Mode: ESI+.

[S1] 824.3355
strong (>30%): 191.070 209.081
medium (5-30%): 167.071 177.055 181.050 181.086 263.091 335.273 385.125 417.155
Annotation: Likely formula C39H50O18 ([M+NH4]+, ion C39H54NO18+). (p = 0.95). RT = 5.0 min.
Structure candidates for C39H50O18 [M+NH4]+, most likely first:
- 9% COc1cc(C2OCC3C(c4cc(OC)c(OC(CO)C(O)c5cc(OC)c(OC6OC(CO)C(O)C(O)C6O)c(OC)c5)c(OC)c4)OCC23)cc(OC)c1O
- 7% COc1cc(C(O)C(CO)Oc2c(OC)cc(C3OCC4C(c5cc(OC)c(OC6OC(CO)C(O)C(O)C6O)c(OC)c5)OCC34)cc2OC)cc(OC)c1O
- 84% other
Annotated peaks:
- 167.071 C9H11O3+
- 177.055 C10H9O3+
- 181.050 C9H9O4+
- 181.086 C10H13O3+
- 191.070 C11H11O3+
- 209.081 C11H13O4+
- 263.091 C14H15O5+
- 335.273 C25H35+
- 385.125 C28H17O2+
- 417.155 C22H25O8+

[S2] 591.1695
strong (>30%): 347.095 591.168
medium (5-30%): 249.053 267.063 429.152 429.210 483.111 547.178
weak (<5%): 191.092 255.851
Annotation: Likely formula C26H32O14 ([M+Na]+, ion C26H32NaO14+). (p = 0.95). RT = 5.0 min.
Structure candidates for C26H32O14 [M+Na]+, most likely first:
- 13% O=C(OCc1ccccc1)c1c(O)cccc1OC1OC(COC2OC(CO)C(O)C(O)C2O)C(O)C(O)C1O (in silico)
- 87% other
Annotated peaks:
- 249.053 C14H10NaO3+
- 267.063 C14H12NaO4+
- 347.095 C12H20NaO10+
- 429.152 C21H26NaO8+
- 483.111 C19H24NaO13+
- 547.178 C25H32NaO12+ loss of CO2
- 591.168 precursor

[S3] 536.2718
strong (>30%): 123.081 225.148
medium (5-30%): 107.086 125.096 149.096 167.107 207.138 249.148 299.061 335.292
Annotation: Likely formula C24H38O12 ([M+NH4]+, ion C24H42NO12+). (p = 0.96). RT = 5.1 min.
Structure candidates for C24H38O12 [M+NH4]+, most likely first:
- 23% CC(=O)C=CC12OC1(C)CC(OC1OC(COC3OCC(O)(CO)C3O)C(O)C(O)C1O)CC2(C)C
- 3% CC(=O)C=CC12OC(CC1(C)C)CC2(C)OC1OC(COC2OCC(O)(CO)C2O)C(O)C(O)C1O (in silico)
- 74% other
Annotated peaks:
- 107.086 C8H11+
- 123.081 C8H11O+
- 125.096 C8H13O+
- 149.096 C10H13O+
- 167.107 C10H15O2+
- 207.138 C13H19O2+
- 225.148 C13H21O3+
- 249.148 C15H21O3+
- 299.061 C9H15O11+

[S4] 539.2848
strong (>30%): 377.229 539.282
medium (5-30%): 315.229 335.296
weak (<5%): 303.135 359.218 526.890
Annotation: Likely formula C26H44O10 ([M+Na]+, ion C26H44NaO10+). (p = 0.97). RT = 5.2 min.
Annotated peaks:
- 315.229 C19H32NaO2+
- 335.296 C22H39O2+
- 377.229 C20H34NaO5+
- 539.282 precursor

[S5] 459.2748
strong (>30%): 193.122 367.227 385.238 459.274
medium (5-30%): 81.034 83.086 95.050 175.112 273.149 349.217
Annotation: Composition C27H39O6+; not identified further. (p = 0.96). RT = 5.5 min.
Annotated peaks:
- 81.034 C5H5O+
- 83.086 C6H11+
- 95.050 C6H7O+
- 175.112 C12H15O+
- 193.122 C12H17O2+
- 273.149 C17H21O3+
- 349.217 C24H29O2+
- 367.227 C24H31O3+ loss of C3H8O3
- 385.238 C24H33O4+ loss of C3H6O2
- 459.274 precursor

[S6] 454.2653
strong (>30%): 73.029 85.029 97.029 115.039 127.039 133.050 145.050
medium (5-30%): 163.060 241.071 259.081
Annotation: Likely formula C20H36O10 ([M+NH4]+, ion C20H40NO10+). (p = 1.00). RT = 5.6 min.
Annotated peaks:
- 73.029 C3H5O2+
- 85.029 C4H5O2+
- 97.029 C5H5O2+
- 115.039 C5H7O3+
- 127.039 C6H7O3+
- 133.050 C5H9O4+
- 145.050 C6H9O4+
- 163.060 C6H11O5+
- 241.071 C11H13O6+

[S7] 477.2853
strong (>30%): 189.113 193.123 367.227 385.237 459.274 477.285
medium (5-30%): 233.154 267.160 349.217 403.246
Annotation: Composition C27H41O7+; not identified further. (p = 0.99). RT = 5.9 min.
Annotated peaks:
- 189.113 C9H17O4+
- 193.123 C12H17O2+
- 233.154 C15H21O2+
- 267.160 C15H23O4+
- 349.217 C24H29O2+
- 367.227 C24H31O3+
- 385.237 C24H33O4+ loss of C3H8O3
- 459.274 C27H39O6+ loss of H2O
- 477.285 precursor

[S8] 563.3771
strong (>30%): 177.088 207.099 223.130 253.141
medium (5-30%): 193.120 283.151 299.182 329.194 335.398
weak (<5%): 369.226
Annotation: Unassigned. RT = 6.1 min

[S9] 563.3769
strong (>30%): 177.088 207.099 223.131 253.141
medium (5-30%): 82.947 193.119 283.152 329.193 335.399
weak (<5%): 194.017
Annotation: Unknown. RT = 6.5 min

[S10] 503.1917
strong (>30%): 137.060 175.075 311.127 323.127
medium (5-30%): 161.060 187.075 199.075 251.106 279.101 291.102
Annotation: Composition C26H31O10+; not identified further. (p = 1.00). RT = 6.6 min.
Annotated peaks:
- 137.060 C8H9O2+
- 161.060 C10H9O2+
- 175.075 C11H11O2+
- 187.075 C12H11O2+
- 251.106 C17H15O2+
- 279.101 C18H15O3+
- 291.102 C19H15O3+
- 311.127 C19H19O4+
- 323.127 C20H19O4+

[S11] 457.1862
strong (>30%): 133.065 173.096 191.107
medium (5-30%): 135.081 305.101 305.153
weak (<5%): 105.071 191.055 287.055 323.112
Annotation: Best ion formula, uncertain: C25H29O8+. (p = 0.65). RT = 7.1 min.
Annotated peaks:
- 105.071 C8H9+
- 133.065 C9H9O+
- 135.081 C9H11O+
- 173.096 C12H13O+
- 191.055 C7H11O6+
- 191.107 C12H15O2+
- 287.055 C15H11O6+
- 305.101 C16H17O6+
- 305.153 C21H21O2+
- 323.112 C16H19O7+

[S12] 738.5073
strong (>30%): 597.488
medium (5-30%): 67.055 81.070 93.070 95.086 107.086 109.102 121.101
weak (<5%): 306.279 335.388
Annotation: Level 3: PE 36:5 | C41H72NO8P | [M+H]+. Only the total of carbons and double bonds is known. RT = 7.5 min.
Annotated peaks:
- 67.055 C5H7+
- 81.070 C6H9+
- 93.070 C7H9+
- 95.086 C7H11+
- 107.086 C8H11+
- 109.102 C8H13+
- 121.101 C9H13+
- 306.279 C20H36NO+

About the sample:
Species: Cercis canadensis
Acquired on: Orbitrap Fusion
Setting: botanical garden, adult live plants
Dataset: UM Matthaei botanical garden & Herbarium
